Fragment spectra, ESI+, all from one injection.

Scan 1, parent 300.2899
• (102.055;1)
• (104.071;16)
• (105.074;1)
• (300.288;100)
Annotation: Ion formula C18H38NO2+; adduct and structure open. Likely class: Carboxylic acids and derivatives. Estimated probability 1.00. Observed at 7.4 min.
Ranked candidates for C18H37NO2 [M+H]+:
- 0.30 2-[dimethyl(tetradecyl)azaniumyl]acetate, CCCCCCCCCCCCCC[N+](C)(C)CC(=O)[O-]
- 0.70 not listed
Annotated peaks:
- 300.288: C18H38NO2+ (precursor)
- 104.071: C4H10NO2+
- 102.055: C4H8NO2+

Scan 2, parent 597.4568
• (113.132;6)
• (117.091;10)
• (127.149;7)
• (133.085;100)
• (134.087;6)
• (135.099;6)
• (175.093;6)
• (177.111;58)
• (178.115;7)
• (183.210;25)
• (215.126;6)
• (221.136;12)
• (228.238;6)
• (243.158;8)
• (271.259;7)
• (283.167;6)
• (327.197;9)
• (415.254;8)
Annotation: Likely formula C31H64O10 ([M+H]+, ion C31H65O10+). Likely class: Organooxygen compounds. Estimated probability 0.94. Observed at 9.1 min.
Ranked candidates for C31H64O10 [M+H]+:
- 0.44 CCCCCCCCCCCCCOCCOCCOCCOCCOCCOCCOCCOCCOCCO
- 0.06 CC(C)CCCCCCCCCCOCCOCCOCCOCCOCCOCCOCCOCCOCCO
- 0.03 CCCCCCCCCCC(C)COCCOCCOCCOCCOCCOCCOCCOCCOCCO
- 0.03 CCC(C)CCCCCCCCCOCCOCCOCCOCCOCCOCCOCCOCCOCCO (in silico)
- 0.44 not listed
Annotated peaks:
- 415.254: C18H39O10+
- 283.167: C19H23O2+
- 243.158: C13H23O4+
- 221.136: C10H21O5+
- 215.126: C11H19O4+
- 183.210: C13H27+
- 133.085: C6H13O3+
- 127.149: C9H19+
- 117.091: C6H13O2+
- 113.132: C8H17+

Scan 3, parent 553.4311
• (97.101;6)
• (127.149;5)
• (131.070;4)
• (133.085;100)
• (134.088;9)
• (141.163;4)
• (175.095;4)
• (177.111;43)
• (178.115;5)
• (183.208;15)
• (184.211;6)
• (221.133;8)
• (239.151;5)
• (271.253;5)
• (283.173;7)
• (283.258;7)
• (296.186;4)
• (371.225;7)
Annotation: Likely formula C29H60O9 ([M+H]+, ion C29H61O9+). Likely class: Organooxygen compounds. Estimated probability 0.96. Observed at 9.1 min.
Ranked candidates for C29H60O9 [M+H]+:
- 0.30 CCCCCCCCCCCCCOCCOCCOCCOCCOCCOCCOCCOCCO
- 0.06 CC(C)CCCCCCCCCCOCCOCCOCCOCCOCCOCCOCCOCCO
- 0.03 CCC(C)CCCCCCCCCOCCOCCOCCOCCOCCOCCOCCOCCO (in silico)
- 0.61 not listed
Annotated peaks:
- 371.225: C16H35O9+
- 283.173: C12H27O7+
- 239.151: C10H23O6+
- 221.133: C17H17+
- 133.085: C6H13O3+
- 131.070: C6H11O3+
- 127.149: C9H19+
- 97.101: C7H13+

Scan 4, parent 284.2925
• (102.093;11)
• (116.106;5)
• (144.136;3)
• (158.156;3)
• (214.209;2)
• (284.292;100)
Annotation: Likely formula C18H37NO ([M+H]+, ion C18H38NO+). Estimated probability 0.90. Observed at 10.4 min.
Ranked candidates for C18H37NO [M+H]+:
- 0.26 N-tridecylpentanamide, CCCCCCCCCCCCCNC(=O)CCCC
- 0.06 N-ethylpalmitamide, CCCCCCCCCCCCCCCC(=O)NCC
- 0.05 Dodecanamide, N-hexyl-, CCCCCCCCCCCC(=O)NCCCCCC
- 0.63 not listed
Annotated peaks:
- 284.292: C18H38NO+ (precursor)
- 158.156: C9H20NO+
- 116.106: C6H14NO+
- 102.093: C5H12NO+

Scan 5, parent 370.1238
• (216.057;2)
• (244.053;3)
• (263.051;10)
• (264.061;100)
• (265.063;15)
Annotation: Best structure, with high confidence: Etofenamate, O=C(OCCOCCO)c1ccccc1Nc1cccc(C(F)(F)F)c1 (C18H18F3NO4, [M+H]+). Estimated probability 1.00. Observed at 7.4 min.
Ranked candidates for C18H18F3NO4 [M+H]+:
- 1.00 Etofenamate, O=C(OCCOCCO)c1ccccc1Nc1cccc(C(F)(F)F)c1
- 0.00 not listed

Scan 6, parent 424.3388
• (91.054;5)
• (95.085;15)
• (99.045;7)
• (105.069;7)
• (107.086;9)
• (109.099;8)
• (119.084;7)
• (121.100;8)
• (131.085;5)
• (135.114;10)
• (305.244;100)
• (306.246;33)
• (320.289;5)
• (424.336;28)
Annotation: Ion formula C25H46NO4+; adduct and structure open. Estimated probability 0.98. Observed at 7.6 min.
Annotated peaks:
- 305.244: C20H33O2+
- 131.085: C10H11+
- 121.100: C9H13+
- 109.099: C8H13+
- 107.086: C8H11+
- 105.069: C8H9+
- 99.045: C5H7O2+
- 95.085: C7H11+
- 91.054: C7H7+

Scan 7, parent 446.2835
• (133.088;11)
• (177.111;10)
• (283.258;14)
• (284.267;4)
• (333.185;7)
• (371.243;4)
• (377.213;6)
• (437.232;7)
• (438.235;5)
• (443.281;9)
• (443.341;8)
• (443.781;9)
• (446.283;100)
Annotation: Unknown. Observed at 8.5 min.

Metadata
Species named by the depositors: Homo sapiens
Acquired on: maXis
Material: child mattress dust
Health: asthma
Title: Mattress Dust
